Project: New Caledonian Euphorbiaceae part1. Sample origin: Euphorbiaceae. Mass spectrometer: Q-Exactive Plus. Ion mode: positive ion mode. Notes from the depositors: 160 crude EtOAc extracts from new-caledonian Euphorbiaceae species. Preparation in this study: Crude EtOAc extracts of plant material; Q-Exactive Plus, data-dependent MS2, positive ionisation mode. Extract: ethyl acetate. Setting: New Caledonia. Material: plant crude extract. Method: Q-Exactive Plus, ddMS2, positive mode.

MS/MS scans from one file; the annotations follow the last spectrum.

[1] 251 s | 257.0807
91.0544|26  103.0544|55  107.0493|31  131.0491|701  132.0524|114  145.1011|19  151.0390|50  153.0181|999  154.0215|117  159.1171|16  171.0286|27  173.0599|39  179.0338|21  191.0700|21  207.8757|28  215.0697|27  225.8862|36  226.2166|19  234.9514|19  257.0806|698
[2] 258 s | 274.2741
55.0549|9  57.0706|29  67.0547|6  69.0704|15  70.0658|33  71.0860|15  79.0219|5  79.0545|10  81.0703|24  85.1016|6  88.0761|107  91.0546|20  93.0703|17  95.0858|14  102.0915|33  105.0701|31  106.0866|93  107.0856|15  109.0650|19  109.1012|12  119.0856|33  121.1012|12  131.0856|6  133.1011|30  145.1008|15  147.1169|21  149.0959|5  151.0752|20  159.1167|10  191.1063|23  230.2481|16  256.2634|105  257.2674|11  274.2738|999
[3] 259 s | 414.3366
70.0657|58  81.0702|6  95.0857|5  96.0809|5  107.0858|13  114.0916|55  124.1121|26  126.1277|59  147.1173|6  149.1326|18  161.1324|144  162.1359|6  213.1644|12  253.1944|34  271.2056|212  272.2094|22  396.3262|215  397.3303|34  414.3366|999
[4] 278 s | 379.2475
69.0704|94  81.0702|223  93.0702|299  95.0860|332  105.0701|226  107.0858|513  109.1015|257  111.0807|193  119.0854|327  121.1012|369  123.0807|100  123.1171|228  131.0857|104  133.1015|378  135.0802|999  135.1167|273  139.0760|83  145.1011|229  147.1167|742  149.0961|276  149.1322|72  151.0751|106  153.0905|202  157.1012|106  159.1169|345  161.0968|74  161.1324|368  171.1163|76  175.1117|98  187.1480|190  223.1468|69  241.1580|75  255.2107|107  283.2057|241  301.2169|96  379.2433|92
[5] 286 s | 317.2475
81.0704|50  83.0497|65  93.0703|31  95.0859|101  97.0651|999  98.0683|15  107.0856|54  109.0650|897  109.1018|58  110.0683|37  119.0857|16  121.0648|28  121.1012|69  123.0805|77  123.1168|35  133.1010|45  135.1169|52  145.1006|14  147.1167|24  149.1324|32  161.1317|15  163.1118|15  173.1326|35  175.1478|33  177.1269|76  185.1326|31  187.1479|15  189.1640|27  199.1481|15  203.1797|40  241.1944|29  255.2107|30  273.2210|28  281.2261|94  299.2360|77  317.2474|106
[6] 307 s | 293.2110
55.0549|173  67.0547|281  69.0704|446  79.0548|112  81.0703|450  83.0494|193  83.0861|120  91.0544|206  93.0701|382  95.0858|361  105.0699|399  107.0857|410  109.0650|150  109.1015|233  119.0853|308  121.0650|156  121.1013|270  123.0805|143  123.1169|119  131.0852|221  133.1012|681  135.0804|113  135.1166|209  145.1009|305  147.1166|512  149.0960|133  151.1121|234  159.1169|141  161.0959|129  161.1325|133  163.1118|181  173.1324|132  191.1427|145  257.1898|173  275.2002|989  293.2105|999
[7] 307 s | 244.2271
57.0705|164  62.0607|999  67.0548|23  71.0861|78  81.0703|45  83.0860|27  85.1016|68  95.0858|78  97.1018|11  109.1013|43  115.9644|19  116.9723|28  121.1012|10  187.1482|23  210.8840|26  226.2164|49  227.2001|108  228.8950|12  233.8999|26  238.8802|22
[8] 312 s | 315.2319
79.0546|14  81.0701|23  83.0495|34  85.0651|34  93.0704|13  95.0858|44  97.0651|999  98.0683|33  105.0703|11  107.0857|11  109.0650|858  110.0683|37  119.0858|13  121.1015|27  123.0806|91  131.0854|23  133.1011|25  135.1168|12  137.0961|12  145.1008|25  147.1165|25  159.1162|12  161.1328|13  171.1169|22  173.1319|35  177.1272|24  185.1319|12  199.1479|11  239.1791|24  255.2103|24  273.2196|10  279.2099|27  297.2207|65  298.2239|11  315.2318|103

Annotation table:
1 (257.0807): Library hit: Pinocembrin; C15H12O4; [M+H]+; O1c2cc(O)cc(O)c2C(=O)CC1c1ccccc1.
Peak assignments: 257.0806 = C15H13O4+ precursor | 215.0697 = C13H11O3+ | 191.0700 = C11H11O3+ | 179.0338 = C9H7O4+ (*C1CC(=O)c2c(O)cc(O)cc2O1) | 173.0599 = C11H9O2+ | 153.0181 = C7H5O4+ | 151.0390 = C8H7O3+ | 131.0491 = C9H7O+ | 107.0493 = C7H7O+ | 103.0544 = C8H7+
2 (274.2741): Formula C16H35NO2, ion [M+H]+. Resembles Lauryldiethanolamine (CCCCCCCCCCCCN(CCO)CCO) but not peak for peak; possibly an isomer. Branching and double-bond position are not determined by this spectrum.
Peak assignments: 274.2738 = C16H36NO2+ precursor | 256.2634 = C16H34NO+ | 230.2481 = C14H32NO+ | 106.0866 = C4H12NO2+ | 102.0915 = C5H12NO+ | 88.0761 = C4H10NO+ | 85.1016 = C6H13+ | 71.0860 = C5H11+ | 70.0658 = C4H8N+ | 57.0706 = C4H9+
3 (414.3366): C27H43NO2, [M+H]+: Solasodine or an isomer (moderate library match). CC1CCC2(NC1)OC1CC3C4CC=C5CC(O)CCC5(C)C4CCC3(C)C1C2C.
Peak assignments: 414.3366 = C27H44NO2+ precursor | 396.3262 = C27H42NO+ | 271.2056 = C19H27O+ | 253.1944 = C19H25+ | 126.1277 = C8H16N+ | 124.1121 = C8H14N+ | 114.0916 = C6H12NO+ | 70.0657 = C4H8N+
4 (379.2475): Level 3: C22H34O5 | [M+H]+ | 5-[5-(acetyloxymethyl)-1,2,4a-trimethyl-7-oxo-3,4,8,8a-tetrahydro-2H-naphthalen-1-yl]-3-methylpentanoic acid or isomer | C1(=O)C=C(COC(C)=O)C2(C)CCC(C)C(C)(CCC(C)CC(=O)O)C2C1.
Peak assignments: 301.2169 = C20H29O2+ | 187.1480 = C14H19+ | 175.1117 = C12H15O+ | 171.1163 = C13H15+ | 161.1324 = C12H17+ | 161.0968 = C11H13O+ | 159.1169 = C12H15+ | 157.1012 = C12H13+ | 149.1322 = C11H17+ | 149.0961 = C10H13O+ | 135.0802 = C9H11O+ | 131.0857 = C10H11+ | 123.0807 = C8H11O+ | 119.0854 = C9H11+ | 109.1015 = C8H13+ | 107.0858 = C8H11+ | 105.0701 = C8H9+ | 95.0860 = C7H11+ | 93.0702 = C7H9+ | 81.0702 = C6H9+ | 69.0704 = C5H9+
5 (317.2475): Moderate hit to 4-pregnen-20alpha-ol-3-one, CC(O)C1CCC2C3CC=C4CC(=O)CCC4(C)C3CCC12C; C21H32O2 as [M+H]+. The formula is firmer than the structure.
Peak assignments: 317.2474 = C21H33O2+ precursor | 281.2261 = C21H29+ | 203.1797 = C15H23+ | 199.1481 = C15H19+ | 189.1640 = C14H21+ | 187.1479 = C14H19+ | 185.1326 = C14H17+ | 177.1269 = C12H17O+ | 175.1478 = C13H19+ | 173.1326 = C13H17+ | 163.1118 = C11H15O+ | 149.1324 = C11H17+ | 123.0805 = C8H11O+ | 121.0648 = C8H9O+ | 119.0857 = C9H11+ | 109.1018 = C8H13+ | 109.0650 = C7H9O+ | 107.0856 = C8H11+ | 97.0651 = C6H9O+ | 95.0859 = C7H11+ | 93.0703 = C7H9+
6 (293.2110): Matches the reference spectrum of FA 18:2;O3: C18H32O5, ion [M+H-2H2O]+.
Peak assignments: 293.2105 = C18H29O3+ precursor | 275.2002 = C18H27O2+ | 257.1898 = C18H25O+ | 173.1324 = C13H17+ | 163.1118 = C11H15O+ | 161.1325 = C12H17+ | 159.1169 = C12H15+ | 151.1121 = C10H15O+ | 149.0960 = C10H13O+ | 135.0804 = C9H11O+ | 131.0852 = C10H11+ | 123.0805 = C8H11O+ | 121.0650 = C8H9O+ | 119.0853 = C9H11+ | 109.1015 = C8H13+ | 109.0650 = C7H9O+ | 107.0857 = C8H11+ | 105.0699 = C8H9+ | 95.0858 = C7H11+ | 93.0701 = C7H9+ | 91.0544 = C7H7+ | 83.0861 = C6H11+ | 81.0703 = C6H9+ | 79.0548 = C6H7+ | 69.0704 = C5H9+ | 67.0547 = C5H7+ | 55.0549 = C4H7+
7 (244.2271): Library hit: N-lauroylethanolamine; C14H29NO2; [M+H]+; CCCCCCCCCCCC(=O)NCCO. Lipid shorthand: NAE 12:0. Chain, branch and double-bond positions are not determined.
Peak assignments: 227.2001 = C14H27O2+ | 226.2164 = C14H28NO+ | 109.1013 = C8H13+ | 95.0858 = C7H11+ | 81.0703 = C6H9+ | 71.0861 = C5H11+ | 67.0548 = C5H7+ | 62.0607 = C2H8NO+ | 57.0705 = C4H9+
8 (315.2319): Putatively progesterone (C21H30O2, [M+H]+): CC(=O)C1CCC2C3CCC4=CC(=O)CCC4(C)C3CCC12C Ambiguous: CC(=O)C1CCC2C3CC=C4CC(=O)CCC4(C)C3CCC12C fits too.
Peak assignments: 315.2318 = C21H31O2+ precursor | 297.2207 = C21H29O+ | 255.2103 = C19H27+ | 239.1791 = C18H23+ | 199.1479 = C15H19+ | 185.1319 = C14H17+ | 177.1272 = C12H17O+ | 173.1319 = C13H17+ | 171.1169 = C13H15+ | 161.1328 = C12H17+ | 159.1162 = C12H15+ | 137.0961 = C9H13O+ | 131.0854 = C10H11+ | 123.0806 = C8H11O+ | 119.0858 = C9H11+ | 109.0650 = C7H9O+ | 107.0857 = C8H11+ | 105.0703 = C8H9+ | 97.0651 = C6H9O+ | 95.0858 = C7H11+ | 93.0704 = C7H9+ | 85.0651 = C5H9O+ | 83.0495 = C5H7O+ | 81.0701 = C6H9+ | 79.0546 = C6H7+
